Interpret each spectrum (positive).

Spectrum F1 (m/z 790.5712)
strong [15-100%]:
184.073 [C5H15NO4P+], 780.549, 781.553, 782.560, 783.570, 790.583 [C46H81NO7P+ precursor]
weak [0-15%]:
185.077, 186.079, 607.472, 649.516, 731.460, 756.553, 757.554, 778.530
Annotation: [M+H]+ of PC O-38:7, C46H80NO7P (rule-based lipid annotation). Only the total of carbons and double bonds is known. It comes off at 5.8 min.

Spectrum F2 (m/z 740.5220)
strong [15-100%]:
599.503 [C39H67O4+], 740.522 [C41H75NO8P+ precursor]
weak [0-15%]:
313.274 [C19H37O3+], 330.280
Annotation: Ion formula C41H75NO8P+; adduct and structure open. It comes off at 6.4 min.

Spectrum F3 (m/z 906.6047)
strong [15-100%]:
629.547
weak [0-15%]:
341.308, 504.347, 526.331, 624.299, 846.533, 889.577 [C47H86O13P+]
Annotation: Fragments are those of a phosphatidylinositol. Mass fits PI 38:3, C47H85O13P, as [M+NH4]+. It comes off at 6.3 min.

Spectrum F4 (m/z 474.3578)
strong [15-100%]:
123.043 [C7H7O2+], 159.080 [C11H11O+], 173.096 [C12H13O+], 201.091 [C13H13O2+], 457.328, 474.356 [C29H48NO4+ precursor]
weak [0-15%]:
105.032, 131.088, 145.101 [C11H13+], 155.088, 158.069, 195.036, 439.317, 439.378
Annotation: Ion formula C29H48NO4+; adduct and structure open. It comes off at 5.3 min.

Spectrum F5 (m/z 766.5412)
strong [15-100%]:
184.074 [C5H15NO4P+], 625.520 [C41H69O4+]
weak [0-15%]:
339.290 [C21H39O3+], 526.332, 579.535, 580.538, 581.541, 764.100
Annotation: Ion formula C43H77NO8P+; adduct and structure open. Class: Glycerophospholipids. It comes off at 6.5 min.

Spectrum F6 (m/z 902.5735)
strong [15-100%]:
625.519, 885.548 [C47H82O13P+], 902.576 [C47H85NO13P+ precursor]
weak [0-15%]:
339.288 [C21H39O3+], 885.375
Annotation: Likely formula C47H81O13P ([M+NH4]+, ion C47H85NO13P+). Class: Glycerophospholipids. It comes off at 5.5 min.

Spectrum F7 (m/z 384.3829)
strong [15-100%]:
349.348 [C24H45O+], 367.358 [C24H47O2+], 384.385 [C24H50NO2+ precursor]
weak [0-15%]:
57.072, 71.086 [C5H11+], 85.102 [C6H13+], 185.154 [C11H21O2+], 199.170 [C12H23O2+], 213.186 [C13H25O2+], 227.202 [C14H27O2+], 241.219 [C15H29O2+], 255.234 [C16H31O2+], 269.248 [C17H33O2+], 283.265 [C18H35O2+]
Annotation: Ion formula C24H50NO2+; adduct and structure open. It comes off at 5.0 min.

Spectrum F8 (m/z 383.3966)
strong [15-100%]:
366.375 [C24H48NO+]
weak [0-15%]:
55.058, 57.071, 69.072, 81.071, 83.087, 95.086, 97.102, 135.118, 149.130, 282.281, 324.362, 331.338, 349.346
Annotation: Ion formula C24H51N2O+; adduct and structure open. It comes off at 5.5 min.

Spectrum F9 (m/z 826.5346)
strong [15-100%]:
643.469, 826.533 [C46H78NNaO8P+ precursor]
weak [0-15%]:
146.981 [C2H5NaO4P+], 184.073, 621.481, 767.461 [C43H69NaO8P+], 808.572, 808.597
Annotation: Likely formula C46H78NO8P ([M+Na]+, ion C46H78NNaO8P+). It comes off at 5.5 min.

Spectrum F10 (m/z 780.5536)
strong [15-100%]:
184.073 [C5H15NO4P+], 780.550 [C44H79NO8P+ precursor]
weak [0-15%]:
86.098, 125.000 [C2H6O4P+], 184.850, 184.962, 185.816, 478.329, 496.339 [C24H51NO7P+], 524.313, 597.485, 778.047
Annotation: Lipid: PC 36:5 (C44H78NO8P, [M+H]+). It comes off at 5.8 min.

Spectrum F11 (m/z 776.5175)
strong [15-100%]:
184.073, 593.454, 776.525 [C42H76NNaO8P+ precursor]
weak [0-15%]:
124.996, 146.980, 195.032, 355.062, 371.111, 571.462, 582.352, 652.616, 716.455, 717.447 [C39H67NaO8P+], 758.545
Annotation: Ion formula C42H76NNaO8P+; adduct and structure open. It comes off at 5.3 min.

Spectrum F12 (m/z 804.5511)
strong [15-100%]:
804.551 [C44H80NNaO8P+ precursor]
weak [0-15%]:
146.982 [C2H5NaO4P+], 184.073, 599.504, 621.482, 745.477 [C41H71NaO8P+], 746.560
Annotation: Likely formula C44H80NO8P ([M+Na]+, ion C44H80NNaO8P+). It comes off at 6.0 min.

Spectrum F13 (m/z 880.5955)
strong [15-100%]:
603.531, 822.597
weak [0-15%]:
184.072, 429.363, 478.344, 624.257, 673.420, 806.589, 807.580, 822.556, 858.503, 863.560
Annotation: Likely formula C45H83O13P ([M+NH4]+, ion C45H87NO13P+). It comes off at 6.1 min.

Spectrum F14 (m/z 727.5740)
strong [15-100%]:
184.073 [C5H15NO4P+], 533.497, 727.570 [C41H80N2O6P+ precursor]
weak [0-15%]:
86.099, 123.116, 125.001, 195.033, 253.093, 444.212, 460.404, 503.316, 709.533, 725.217, 725.239
Annotation: sphingomyelin; SM 36:3;O2; C41H79N2O6P; [M+H]+. It comes off at 5.5 min.

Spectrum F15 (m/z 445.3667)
strong [15-100%]:
445.369 [C29H49O3+ precursor]
weak [0-15%]:
81.071 [C6H9+], 83.088, 123.117 [C9H15+], 137.058, 139.076 [C8H11O2+], 163.148 [C12H19+], 165.057, 165.092 [C10H13O2+], 289.289 [C21H37+], 307.301 [C21H39O+], 385.347 [C27H45O+], 417.375 [C28H49O2+], 427.356 [C29H47O2+]
Annotation: Ion formula C29H49O3+; adduct and structure open. It comes off at 6.0 min.

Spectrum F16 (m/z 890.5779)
strong [15-100%]:
613.518 [C40H69O4+], 873.546 [C46H82O13P+], 890.573 [C46H85NO13P+ precursor]
weak [0-15%]:
184.073, 327.289 [C20H39O3+], 831.570, 832.573 [C44H83NO11P+]
Annotation: phosphatidylinositol; PI 37:4; C46H81O13P; [M+NH4]+. It comes off at 5.7 min.

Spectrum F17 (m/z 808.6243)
strong [15-100%]:
184.074 [C5H15NO4P+], 185.077, 186.078
weak [0-15%]:
86.098, 125.000 [C2H6O4P+], 805.971, 806.564
Annotation: Formula only (level 4): ion C47H87NO7P+; adduct uncertain. It comes off at 6.1 min.

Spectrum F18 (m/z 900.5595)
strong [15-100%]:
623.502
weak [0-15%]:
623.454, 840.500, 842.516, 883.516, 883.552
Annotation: phosphatidylinositol; PI 38:6; C47H79O13P; [M+NH4]+. It comes off at 5.3 min.

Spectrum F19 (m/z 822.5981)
strong [15-100%]:
184.074 [C5H15NO4P+], 822.598 [C47H85NO8P+ precursor]
weak [0-15%]:
185.074, 764.557 [C44H79NO7P+], 806.566 [C46H81NO8P+], 807.573, 819.941
Annotation: Level 4: C47H85NO8P+. It comes off at 6.1 min.

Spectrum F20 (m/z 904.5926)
strong [15-100%]:
627.531, 887.562 [C47H84O13P+]
weak [0-15%]:
341.304 [C21H41O3+], 625.518, 904.586 [C47H87NO13P+ precursor]
Annotation: Likely formula C47H83O13P ([M+NH4]+, ion C47H87NO13P+). Class: Glycerophospholipids. It comes off at 6.0 min.

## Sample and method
Organism: Mus musculus
Sample metadata: material: Plasma; genotype: db/db diabetic; health: diabetic; method: positive ion mode
Title: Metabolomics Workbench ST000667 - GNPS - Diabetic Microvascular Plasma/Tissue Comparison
